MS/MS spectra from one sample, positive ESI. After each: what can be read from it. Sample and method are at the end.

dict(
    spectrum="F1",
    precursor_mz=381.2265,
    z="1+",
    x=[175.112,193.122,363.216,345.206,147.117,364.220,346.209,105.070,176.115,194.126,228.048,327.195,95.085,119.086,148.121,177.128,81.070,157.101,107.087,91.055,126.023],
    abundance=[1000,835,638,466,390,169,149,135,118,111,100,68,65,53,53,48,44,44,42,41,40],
    assignment=["C12H15O+","C12H17O2+","C21H31O5+","C21H29O4+","C11H15+","","","C8H9+","","","","C21H27O3+","C7H11+","C9H11+","","C12H17O+","C6H9+","C12H13+","C8H11+","C7H7+",""]
)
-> Likely formula C21H32O6 ([M+H]+, ion C21H33O6+). Confidence 0.75. RT = 189 s

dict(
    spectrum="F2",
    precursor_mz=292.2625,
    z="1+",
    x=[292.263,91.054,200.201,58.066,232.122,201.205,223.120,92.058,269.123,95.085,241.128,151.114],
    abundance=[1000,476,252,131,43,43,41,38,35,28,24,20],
    assignment=["C19H34NO+ (precursor)","C7H7+","C12H26NO+","C3H8N+","","","","","","C7H11+","",""]
)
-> Likely formula C19H34NO ([M]+, ion C19H34NO+). Confidence 0.94. RT = 203 s.
Possible structures for C19H34NO [M]+ (probability): C[N+](C)(CCCCCCCCCCO)Cc1ccccc1 (in silico): 22%; something else: 78%

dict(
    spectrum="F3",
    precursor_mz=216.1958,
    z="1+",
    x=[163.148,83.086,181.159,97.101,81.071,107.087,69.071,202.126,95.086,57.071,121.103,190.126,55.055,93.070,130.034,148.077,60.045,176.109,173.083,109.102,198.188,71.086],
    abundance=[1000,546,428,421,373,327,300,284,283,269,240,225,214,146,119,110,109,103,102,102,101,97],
    assignment=["C12H19+","C6H11+","C12H21O+","C7H13+","C6H9+","","C5H9+","","C7H11+","C4H9+","","","C4H7+","C7H9+","","","","","","C8H13+","","C5H11+"]
)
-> Level 3: related to the [M+H]+ ion of 12-Hydroxy lauric acid, O=C(O)CCCCCCCCCCCO, with +HN -O (-0.9840 Da). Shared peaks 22, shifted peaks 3. Ion C12H26NO2+, neutral C12H25NO2. Suggests O replaced by NH (such as acid to amide). The formula is firmer than the structure. RT = 214 s

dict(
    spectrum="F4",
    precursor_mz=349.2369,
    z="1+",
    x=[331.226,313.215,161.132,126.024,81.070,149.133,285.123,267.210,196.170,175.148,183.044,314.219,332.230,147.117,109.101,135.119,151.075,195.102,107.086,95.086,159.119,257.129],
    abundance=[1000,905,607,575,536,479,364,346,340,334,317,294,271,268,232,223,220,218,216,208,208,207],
    assignment=["C21H31O3+","C21H29O2+","C12H17+","","C6H9+","C11H17+","","C20H27+","","C13H19+","","","","C11H15+","C8H13+","","C9H11O2+","C11H15O3+","C8H11+","C7H11+","",""]
)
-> The ion is C21H33O4+. Confidence 1.00. RT = 218 s

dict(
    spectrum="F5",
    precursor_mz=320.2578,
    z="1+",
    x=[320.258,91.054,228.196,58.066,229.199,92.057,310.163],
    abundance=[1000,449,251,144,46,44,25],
    assignment=["C20H34NO2+ (precursor)","C7H7+","C13H26NO2+","C3H8N+","","",""]
)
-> Likely formula C20H34NO2 ([M]+, ion C20H34NO2+). Likely class: Benzene and substituted derivatives. Confidence 0.92. RT = 218 s.
Possible structures for C20H34NO2 [M]+ (probability): C[N+](C)(CCCCCCCCCCC(=O)O)Cc1ccccc1 (in silico): 17%; something else: 83%

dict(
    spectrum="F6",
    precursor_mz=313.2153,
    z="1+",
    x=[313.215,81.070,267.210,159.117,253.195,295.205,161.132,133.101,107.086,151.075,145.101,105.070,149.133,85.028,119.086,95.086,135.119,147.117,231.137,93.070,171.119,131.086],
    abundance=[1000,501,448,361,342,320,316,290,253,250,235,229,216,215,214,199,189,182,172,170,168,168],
    assignment=["C21H29O2+ (precursor)","C6H9+","C20H27+","C12H15+","C19H25+","C21H27O+","C12H17+","C10H13+","C8H11+","C9H11O2+","C11H13+","C8H9+","C11H17+","C4H5O2+","C9H11+","C7H11+","","C11H15+","C15H19O2+","C7H9+","","C10H11+"]
)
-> The ion is C21H29O2+. Confidence 0.99. Co-elutes with F4, which gives this ion as a fragment: possibly formed in the source. RT = 219 s

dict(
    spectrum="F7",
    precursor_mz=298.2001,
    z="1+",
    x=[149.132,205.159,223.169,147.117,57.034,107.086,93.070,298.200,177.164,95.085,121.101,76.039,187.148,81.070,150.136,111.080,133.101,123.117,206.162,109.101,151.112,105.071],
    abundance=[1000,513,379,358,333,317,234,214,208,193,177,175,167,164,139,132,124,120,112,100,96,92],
    assignment=["C11H17+","C14H21O+","C14H23O2+","C11H15+","C3H5O+","C8H11+","C7H9+","C16H28NO4+ (precursor)","C13H21+","C7H11+","C9H13+","C2H6NO2+","C14H19+","C6H9+","","C7H11O+","C10H13+","C9H15+","","C8H13+","C10H15O+",""]
)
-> The ion is C16H28NO4+. Confidence 1.00. RT = 231 s

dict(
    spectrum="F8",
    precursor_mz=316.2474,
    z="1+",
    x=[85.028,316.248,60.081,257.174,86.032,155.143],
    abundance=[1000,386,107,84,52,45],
    assignment=["C4H5O2+","C17H34NO4+ (precursor)","C3H10N+","C14H25O4+","","C10H19O+"]
)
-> CAR 10:0, C17H33NO4, [M+H]+ (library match). (acylcarnitine). RT = 248 s

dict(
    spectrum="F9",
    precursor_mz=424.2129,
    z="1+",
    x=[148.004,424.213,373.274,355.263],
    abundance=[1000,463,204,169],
    assignment=["C2H7NNaO3S+","C20H35NNaO5S+ (precursor)","",""]
)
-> Likely formula C20H35NO5S ([M+Na]+, ion C20H35NNaO5S+). Likely class: Fatty Acyls. Confidence 0.92. RT = 282 s

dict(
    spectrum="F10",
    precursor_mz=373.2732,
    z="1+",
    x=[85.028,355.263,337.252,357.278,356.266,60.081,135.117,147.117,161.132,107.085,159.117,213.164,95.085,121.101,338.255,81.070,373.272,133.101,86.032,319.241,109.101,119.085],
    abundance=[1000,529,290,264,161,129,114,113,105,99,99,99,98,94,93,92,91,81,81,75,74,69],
    assignment=["C4H5O2+","C24H35O2+","C24H33O+","","","","C10H15+","C11H15+","C12H17+","C8H11+","C12H15+","C16H21+","C7H11+","C9H13+","","C6H9+","C24H37O3+ (precursor)","C10H13+","","C24H31+","C8H13+","C9H11+"]
)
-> The ion is C24H37O3+. May be an in-source fragment. Confidence 0.99. RT = 304 s

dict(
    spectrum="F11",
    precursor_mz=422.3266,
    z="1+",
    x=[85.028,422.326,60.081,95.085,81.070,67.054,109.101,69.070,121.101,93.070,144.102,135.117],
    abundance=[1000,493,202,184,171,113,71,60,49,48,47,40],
    assignment=["C4H5O2+","C25H44NO4+ (precursor)","C3H10N+","C7H11+","C6H9+","C5H7+","C8H13+","C5H9+","C9H13+","C7H9+","C7H14NO2+","C10H15+"]
)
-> acylcarnitine; CAR 18:3; C25H43NO4; [M+H]+. RT = 306 s

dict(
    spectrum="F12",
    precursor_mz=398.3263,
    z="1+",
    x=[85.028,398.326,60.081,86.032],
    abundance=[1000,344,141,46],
    assignment=["C4H5O2+","C23H44NO4+ (precursor)","C3H10N+",""]
)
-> The ion is C23H44NO4+. Likely class: Fatty Acyls. Confidence 1.00. RT = 308 s

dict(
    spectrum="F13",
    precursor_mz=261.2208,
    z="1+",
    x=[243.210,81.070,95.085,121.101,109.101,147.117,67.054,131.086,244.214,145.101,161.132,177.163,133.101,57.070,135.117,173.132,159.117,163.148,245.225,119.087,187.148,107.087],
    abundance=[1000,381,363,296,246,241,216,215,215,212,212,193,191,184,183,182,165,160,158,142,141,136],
    assignment=["C18H27+","C6H9+","C7H11+","C9H13+","C8H13+","C11H15+","C5H7+","C10H11+","","C11H13+","C12H17+","C13H21+","C10H13+","C4H9+","C10H15+","C13H17+","C12H15+","C12H19+","","","C14H19+",""]
)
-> FA 18:3, C18H30O2, [M+H-H2O]+ (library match). RT = 318 s

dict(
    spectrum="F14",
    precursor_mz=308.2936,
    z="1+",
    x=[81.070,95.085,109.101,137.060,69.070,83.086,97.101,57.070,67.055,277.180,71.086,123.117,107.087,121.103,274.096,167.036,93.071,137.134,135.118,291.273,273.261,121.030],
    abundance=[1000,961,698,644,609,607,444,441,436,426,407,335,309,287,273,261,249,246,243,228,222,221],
    assignment=["C6H9+","C7H11+","C8H13+","","C5H9+","C6H11+","C7H13+","C4H9+","C5H7+","","C5H11+","C9H15+","","","","","","","","","",""]
)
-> The ion is C20H38NO+. Confidence 0.99. RT = 326 s

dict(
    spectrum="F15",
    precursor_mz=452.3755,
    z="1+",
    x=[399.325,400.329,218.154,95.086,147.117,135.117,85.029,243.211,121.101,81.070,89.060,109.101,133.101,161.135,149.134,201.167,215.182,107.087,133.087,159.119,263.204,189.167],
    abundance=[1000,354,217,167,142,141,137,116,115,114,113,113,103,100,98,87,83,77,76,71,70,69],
    assignment=["C27H43O2+","","C14H20NO+","C7H11+","C11H15+","C10H15+","C4H5O2+","C18H27+","C9H13+","C6H9+","","C8H13+","C10H13+","","","","","","","","",""]
)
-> The ion is C27H50NO4+. Likely class: Steroids and steroid derivatives. Confidence 0.98. RT = 327 s

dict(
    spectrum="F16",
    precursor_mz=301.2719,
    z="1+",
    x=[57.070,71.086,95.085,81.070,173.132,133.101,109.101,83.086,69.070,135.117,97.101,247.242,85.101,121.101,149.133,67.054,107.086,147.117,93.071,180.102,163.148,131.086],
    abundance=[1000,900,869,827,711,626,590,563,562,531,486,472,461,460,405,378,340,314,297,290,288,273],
    assignment=["C4H9+","C5H11+","C7H11+","C6H9+","","C10H13+","C8H13+","C6H11+","C5H9+","C10H15+","C7H13+","C18H31+","C6H13+","C9H13+","C11H17+","C5H7+","C8H11+","C11H15+","C7H9+","","C12H19+",""]
)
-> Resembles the [M+H]+ spectrum of FA 18:2;O (m/z 297.2424); the precursor differs by +H4. 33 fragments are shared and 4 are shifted. Formula C18H36O3, [M+H]+. Reads as four more hydrogens. The link is tentative. RT = 330 s

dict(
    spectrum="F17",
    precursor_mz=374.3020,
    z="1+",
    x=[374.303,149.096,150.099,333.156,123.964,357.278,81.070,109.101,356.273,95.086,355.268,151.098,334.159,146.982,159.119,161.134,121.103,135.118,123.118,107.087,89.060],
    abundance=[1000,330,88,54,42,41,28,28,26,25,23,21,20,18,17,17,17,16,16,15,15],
    assignment=["C22H41NNaO2+ (precursor)","C10H13O+","","","","C22H38NaO2+","C6H9+","C8H13+","","C7H11+","","","","","","","","","","",""]
)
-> The ion is C22H41NNaO2+. Another ion of the same compound would help confirm this. Confidence 0.98. RT = 339 s

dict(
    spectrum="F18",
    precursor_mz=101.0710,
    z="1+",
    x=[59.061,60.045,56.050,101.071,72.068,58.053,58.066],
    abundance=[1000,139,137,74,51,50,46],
    assignment=["C2H7N2+","C2H6NO+","C3H6N+","C4H9N2O+ (precursor)","","","C3H8N+"]
)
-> Likely formula C4H8N2O ([M+H]+, ion C4H9N2O+). Confidence 0.81. RT = 347 s

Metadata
Organism: Mus musculus
Acquired on: Q-Exactive
Study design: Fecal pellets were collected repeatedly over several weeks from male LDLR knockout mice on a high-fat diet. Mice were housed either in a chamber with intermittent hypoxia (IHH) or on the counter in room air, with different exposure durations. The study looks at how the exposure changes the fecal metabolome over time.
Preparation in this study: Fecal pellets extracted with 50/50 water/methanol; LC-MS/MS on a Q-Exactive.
Run details: cage: 11; genotype: LDLR knockout; dose: 4 weeks; extract: 50/50 water/methanol; time: collection 8; material: feces; latitude and longitude as deposited: 32.84 N, 117.26 W; medium: high-fat diet; treatment: room air control; setting: On counter
Project: Mouse Fecal Metabolites
Repository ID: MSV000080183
